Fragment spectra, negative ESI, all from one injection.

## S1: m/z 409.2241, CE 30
68.0183: 4
303.1964: 8 <C19H27O3->
305.2126: 21 <C19H29O3->
331.1911: 44 <C20H27O4->
332.1950: 5
333.2074: 100 <C20H29O4->
334.2109: 7
345.2097: 4
363.2203: 9
409.2229: 55 <C22H33O7- (precursor)>
Ion formula C22H33O7-; adduct and structure open. Estimated probability 0.98. RT 11.0 min.

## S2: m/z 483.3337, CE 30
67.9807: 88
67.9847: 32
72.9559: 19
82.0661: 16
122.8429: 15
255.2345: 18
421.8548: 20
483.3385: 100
Not annotated. RT 11.1 min.

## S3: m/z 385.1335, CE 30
68.9547: 1
79.9574: 27
80.9653: 3 <HO3S->
136.0531: 4 <C8H8O2-•>
149.0609: 8 <C9H9O2->
165.0556: 1 <C9H9O3->
229.0178: 22 <C9H9O5S->
261.1860: 2 <C17H25O2->
305.1763: 7 <C18H25O4->
385.1331: 100 <C18H25O7S- (precursor)>
Likely formula C18H26O7S ([M-H]-, ion C18H25O7S-). Estimated probability 0.99. RT 11.1 min.
Possible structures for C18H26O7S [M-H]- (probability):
- 0.20 Cc1c(OS(=O)(=O)O)cc2c(c1C)OC(C)(CCCC(C)C(=O)O)CC2 (in silico)
- 0.80 none of these

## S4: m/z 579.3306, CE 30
71.0138: 8
74.0247: 6
88.0403: 5 <C3H6NO2->
115.0037: 11 <C4H3O4->
132.0304: 5 <C4H6NO4->
445.3094: 7
463.3192: 7 <C26H43N2O5->
464.3015: 29 <C26H42NO6->
535.3391: 7 <C29H47N2O7->
579.3297: 100 <C30H47N2O9- (precursor)>
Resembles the [M-H]- spectrum of Asp-CA (CC(CCC(=O)NC(CC(=O)O)C(=O)O)C1CCC2C3C(O)CC4CC(O)CCC4(C)C3CC(O)C12C, m/z 522.3072); the precursor differs by +C2H3NO. So [M-H]- of C30H48N2O9. Treat the relationship as a lead only. RT 11.1 min.

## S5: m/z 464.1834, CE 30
67.8869: 26
67.8910: 17
72.9931: 19 <C2HO3->
74.0248: 20 <C2H4NO2->
96.9603: 14
253.1344: 41 <C16H17N2O->
348.1723: 40 <C21H22N3O2->
376.2042: 29 <C23H26N3O2->
420.1931: 83 <C24H26N3O4->
464.1816: 100 <C25H26N3O6- (precursor)>
Likely formula C25H27N3O6 ([M-H]-, ion C25H26N3O6-). Estimated probability 0.93. RT 11.1 min.
Possible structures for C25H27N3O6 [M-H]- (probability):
- 0.43 Uroerythrin, C=CC1=C(C)C(=O)N=C1C=c1[nH]c(=Cc2[nH]c(O)c(C)c2CCC(=O)O)c(CCC(=O)O)c1C
- 0.23 C=CC1=C(C)C(C=c2[nH]c(=Cc3[nH]c(O)c(C)c3CCC(=O)O)c(CCC(=O)O)c2C)=NC1=O
- 0.34 none of these

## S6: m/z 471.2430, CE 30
61.9884: 7
96.9601: 43 <HO4S->
471.2423: 100 <C24H39O7S- (precursor)>
Ion formula C24H39O7S-; adduct and structure open. Estimated probability 1.00. RT 11.1 min.

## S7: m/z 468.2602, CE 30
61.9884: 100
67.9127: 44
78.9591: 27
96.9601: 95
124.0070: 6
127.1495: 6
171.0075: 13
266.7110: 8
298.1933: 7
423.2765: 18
Not annotated. RT 11.2 min.

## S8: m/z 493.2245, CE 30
61.9885: 17
84.0091: 23
85.0120: 3
96.9601: 73 <HO4S->
493.2209: 100 <C24H38NaO7S- (precursor)>
Ion formula C24H38NaO7S-; adduct and structure open. This ion alone may not settle the call. Estimated probability 0.98. RT 11.2 min.

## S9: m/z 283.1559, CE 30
69.0478: 18
86.9063: 6
168.1362: 5
221.1568: 7
239.1654: 100 <C14H23O3->
240.1686: 7
265.1450: 41 <C15H21O4->
283.1557: 59 <C15H23O5- (precursor)>
Likely formula C15H24O5 ([M-H]-, ion C15H23O5-). Estimated probability 0.97. RT 11.2 min.
Possible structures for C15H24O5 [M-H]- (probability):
- 0.29 Dayaolingzhilactone A, CC1=C(C)C(O)(CCCCCCCCC(=O)O)OC1=O
- 0.17 CC1CCC2(C(C)C(=O)O)OC2C(C)C1CCC(=O)O
- 0.54 none of these

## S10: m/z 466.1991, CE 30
122.0615: 11 <C7H8NO->
253.1353: 7 <C16H17N2O->
255.1509: 48 <C16H19N2O->
350.1883: 41
362.1880: 8 <C22H24N3O2->
373.2768: 6
378.2195: 28 <C23H28N3O2->
422.2090: 72 <C24H28N3O4->
423.2129: 8
466.1982: 100 <C25H28N3O6- (precursor)>
Likely formula C25H29N3O6 ([M-H]-, ion C25H28N3O6-). Estimated probability 0.97. RT 11.2 min.

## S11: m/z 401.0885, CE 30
121.0295: 100 <C7H5O2->
181.0660: 7 <C13H9O->
225.0561: 8 <C14H9O3->
313.0724: 33 <C17H13O6->
357.0617: 8 <C18H13O8->
401.0880: 66 <C20H17O9- (precursor)>
Best ion formula, uncertain: C20H17O9-. Estimated probability 0.66. RT 11.2 min.
Possible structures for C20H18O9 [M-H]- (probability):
- 0.34 O=C(O)c1ccc(C(=O)OCCOC(=O)c2ccc(C(=O)OCCO)cc2)cc1
- 0.08 O=C(O)c1ccc(C(=O)OCCOCCOC(=O)c2ccc(C(=O)O)cc2)cc1
- 0.58 none of these

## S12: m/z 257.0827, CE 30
107.0502: 4 <C7H7O->
127.0766: 6
151.0402: 100 <C8H7O3->
152.0436: 3
257.0822: 17 <C15H13O4- (precursor)>
Ion formula C15H13O4-; adduct and structure open. Class: Linear 1,3-diarylpropanoids. Estimated probability 1.00. RT 11.3 min.

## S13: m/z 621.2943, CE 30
67.9945: 70
124.0767: 52 <C7H10NO->
136.0771: 31 <C8H10NO->
255.1502: 50 <C16H19N2O->
259.1455: 30 <C15H19N2O2->
287.1402: 51 <C16H19N2O3->
303.1361: 27 <C16H19N2O4->
321.1453: 100 <C16H21N2O5->
559.2890: 55
621.2974: 48 <C33H41N4O8- (precursor)>
Likely formula C33H42N4O8 ([M-H]-, ion C33H41N4O8-). Estimated probability 0.94. RT 11.3 min.

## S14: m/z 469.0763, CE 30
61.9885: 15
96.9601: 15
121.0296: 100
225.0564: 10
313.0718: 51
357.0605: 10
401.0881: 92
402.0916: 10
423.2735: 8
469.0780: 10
Unknown. RT 11.3 min.

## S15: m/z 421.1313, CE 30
79.9575: 27
80.9653: 14 <HO3S->
159.9566: 1
163.0768: 5 <C10H11O2->
243.0336: 6 <C10H11O5S->
339.1576: 2 <C19H24NaO4->
341.1760: 3
359.2639: 1
403.2520: 2
421.1313: 100 <C19H26NaO7S- (precursor)>
Likely formula C19H28O7S ([M+Na-2H]-, ion C19H26NaO7S-). Class: Benzopyrans. This ion alone may not settle the call. Estimated probability 0.92. RT 11.4 min.

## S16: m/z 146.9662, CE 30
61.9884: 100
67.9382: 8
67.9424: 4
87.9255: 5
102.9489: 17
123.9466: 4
No annotation. RT 11.4 min.

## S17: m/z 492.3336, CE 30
61.9883: 3
67.9379: 15
74.0248: 43 <C2H4NO2->
96.9600: 8
118.0513: 3 <C4H8NO3->
386.3091: 3
430.2939: 11
448.3079: 42 <C26H42NO5->
449.3105: 5
492.3332: 100 <C28H46NO6- (precursor)>
Likely formula C28H47NO6 ([M-H]-, ion C28H46NO6-). Estimated probability 0.96. RT 11.4 min.

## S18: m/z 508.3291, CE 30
61.9885: 7
74.0248: 46 <C2H4NO2->
118.0511: 3 <C4H8NO3->
402.3015: 4 <C25H40NO3->
464.3022: 54 <C26H42NO6->
465.3056: 6
508.3287: 100 <C28H46NO7- (precursor)>
Formula C28H47NO7, ion [M-H]-. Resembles Thr-CA (OC1CC2C(C(O)CC3CC(O)CCC32C)C2CCC(C(C)CCC(=O)NC(C(=O)O)C(C)O)C12C) but not peak for peak; possibly an isomer. RT 11.4 min.

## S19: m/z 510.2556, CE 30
74.0249: 10 <C2H4NO2->
96.9602: 80 <HO4S->
430.2959: 4 <C26H40NO4->
466.3104: 6
510.2553: 100 <C26H40NO7S- (precursor)>
Likely formula C26H41NO7S ([M-H]-, ion C26H40NO7S-). Estimated probability 0.99. RT 11.5 min.
Possible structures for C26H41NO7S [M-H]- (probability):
- 0.49 CC(CCC(=O)NCC(=O)O)C1CCC2C3CC=C4CC(OS(=O)(=O)O)CCC4(C)C3CCC12C
- 0.51 none of these

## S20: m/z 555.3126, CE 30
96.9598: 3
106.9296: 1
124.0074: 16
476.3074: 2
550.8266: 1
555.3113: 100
Not annotated. RT 11.5 min.

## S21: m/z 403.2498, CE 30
123.0817: 8 <C8H11O->
215.1443: 3 <C15H19O->
233.1550: 2 <C15H21O2->
261.1496: 1 <C16H21O3->
323.2380: 1 <C23H31O->
329.2361: 1
339.2335: 1 <C23H31O2->
341.2489: 7 <C23H33O2->
385.2392: 2 <C24H33O4->
403.2493: 100 <C24H35O5- (precursor)>
Likely formula C24H36O5 ([M-H]-, ion C24H35O5-). Estimated probability 0.99. RT 11.5 min.
Possible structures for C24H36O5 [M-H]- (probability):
- 0.37 7alpha,12alpha-dihydroxy-3-oxochol-4-en-24-oate, CC(CCC(=O)O)C1CCC2C3C(O)CC4=CC(=O)CCC4(C)C3CC(O)C12C
- 0.06 CC(CCC(=O)O)C1CCC2C3C(O)CC4=CC(=O)CCC4(C)C3(O)CCC12C
- 0.04 CCCC(C(=O)O)C1CCC2C3C(O)CC4=CC(=O)CCC4(C)C3CC(O)C12C
- 0.53 none of these

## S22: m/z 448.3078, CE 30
74.0248: 45 <C2H4NO2->
386.3084: 2
403.2513: 2
448.3073: 100 <C26H42NO5- (precursor)>
Glycoursodeoxycholic acid, CC(CCC(=O)NCC(=O)O)C1CCC2C3C(O)CC4CC(O)CCC4(C)C3CCC12C or a close isomer (C26H43NO5, [M-H]-). Estimated probability 0.95. RT 11.6 min.
Possible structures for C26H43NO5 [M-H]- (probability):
- 0.30 glycodeoxycholic acid, CC(CCC(=O)NCC(=O)O)C1CCC2C3CCC4CC(O)CCC4(C)C3CC(O)C12C
- 0.14 Glycoursodeoxycholic acid, CC(CCC(=O)NCC(=O)O)C1CCC2C3C(O)CC4CC(O)CCC4(C)C3CCC12C
- 0.07 Glycohyodeoxycholic acid, CC(CCC(=O)NCC(=O)O)C1CCC2C3CC(O)C4CC(O)CCC4(C)C3CCC12C
- 0.49 none of these

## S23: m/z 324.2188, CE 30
130.0874: 100 <C6H12NO2->
324.2186: 66 <C18H30NO4- (precursor)>
Likely formula C18H31NO4 ([M-H]-, ion C18H30NO4-). Class: Carboxylic acids and derivatives. Estimated probability 0.99. RT 11.6 min.
Possible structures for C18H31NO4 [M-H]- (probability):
- 0.13 N-[[3-Hydroxy-2-(2-pentenyl)cyclopentyl]acetyl]isoleucine, CCC=CCC1C(O)CCC1CC(=O)NC(C(=O)O)C(C)CC
- 0.87 none of these

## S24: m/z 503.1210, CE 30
67.9156: 8
67.9196: 17
121.0296: 100 <C7H5O2->
225.0565: 10 <C14H9O3->
313.0723: 48 <C17H13O6->
357.0632: 11
401.0882: 87 <C20H17O9->
402.0890: 7
445.1170: 6
503.1201: 11 <C24H23O12- (precursor)>
Ion formula C24H23O12-; adduct and structure open. Estimated probability 0.97. RT 11.6 min.

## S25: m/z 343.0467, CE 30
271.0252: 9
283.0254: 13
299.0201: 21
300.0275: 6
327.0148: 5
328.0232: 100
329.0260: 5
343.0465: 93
Ion formula C17H11O8-; adduct and structure open. Class: Flavonoids. Estimated probability 1.00. RT 11.6 min.

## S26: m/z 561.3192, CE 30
82.0300: 3 <C4H4NO->
110.0251: 10 <C5H4NO2->
154.0149: 58 <C6H4NO4->
370.2726: 2
388.2871: 5 <C24H38NO3->
406.2969: 7 <C24H40NO4->
561.3197: 100 <C30H45N2O8- (precursor)>
Likely formula C30H46N2O8 ([M-H]-, ion C30H45N2O8-). Estimated probability 0.91. RT 11.6 min.

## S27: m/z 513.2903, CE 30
57.0347: 6 <C3H5O->
96.9601: 90 <HO4S->
447.2734: 5 <C26H39O6->
467.3377: 5
513.2874: 100 <C27H45O7S- (precursor)>
Likely formula C27H46O7S ([M-H]-, ion C27H45O7S-). Estimated probability 0.96. RT 11.7 min.
Possible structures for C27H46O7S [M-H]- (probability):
- 0.06 CC(C)CCCC(C)C1CCC2C3=CC(OS(=O)(=O)O)C4(O)CC(O)CCC4(C)C3(O)CCC21C
- 0.06 eurysterol A sulfonic acid, CC(C)CCCC(C)C1CCC2C1(C)CCC1C23CC(O)C2(O)CC(OS(=O)(=O)O)CCC12CO3
- 0.03 CC(C)CC(O)CC(C)C1CCC2C3CC4OC45C(O)C(OS(=O)(=O)O)CCC5(C)C3CCC12C
- 0.85 none of these

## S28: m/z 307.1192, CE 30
195.0661: 27 <C10H11O4->
215.0717: 28 <C13H11O3->
218.0585: 21 <C12H10O4-•>
219.0666: 74 <C12H11O4->
233.0823: 100 <C13H13O4->
245.1183: 12 <C15H17O3->
248.1057: 63 <C14H16O4-•>
263.1292: 54 <C15H19O4->
292.0955: 45 <C15H16O6-•>
307.1192: 85 <C16H19O6- (precursor)>
Ion formula C16H19O6-; adduct and structure open. Estimated probability 1.00. RT 11.7 min.

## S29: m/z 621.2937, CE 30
121.0296: 100 <C7H5O2->
124.0770: 21 <C7H10NO->
136.0768: 16 <C8H10NO->
255.1505: 17 <C16H19N2O->
259.1460: 14 <C15H19N2O2->
287.1408: 24 <C16H19N2O3->
303.1367: 12 <C19H17N3O-•>
321.1463: 37 <C16H21N2O5->
553.3198: 19
559.2928: 32 <C32H39N4O5->
Likely formula C33H42N4O8 ([M-H]-, ion C33H41N4O8-). Estimated probability 0.91. RT 11.7 min.

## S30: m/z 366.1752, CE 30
82.0663: 11 <C5H8N->
84.0819: 13 <C5H10N->
110.0976: 12 <C7H12N->
120.0126: 42 <C3H6NO2S->
121.1023: 7 <C9H13->
201.1653: 12 <C15H21->
244.2073: 21 <C17H26N->
288.1977: 36 <C18H26NO2->
322.1851: 37 <C18H28NO2S->
366.1749: 100 <C19H28NO4S- (precursor)>
Likely formula C19H29NO4S ([M-H]-, ion C19H28NO4S-). Estimated probability 0.98. RT 11.7 min.

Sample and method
Instrument: Thermo Scientific Q Exactive Plus
Accession: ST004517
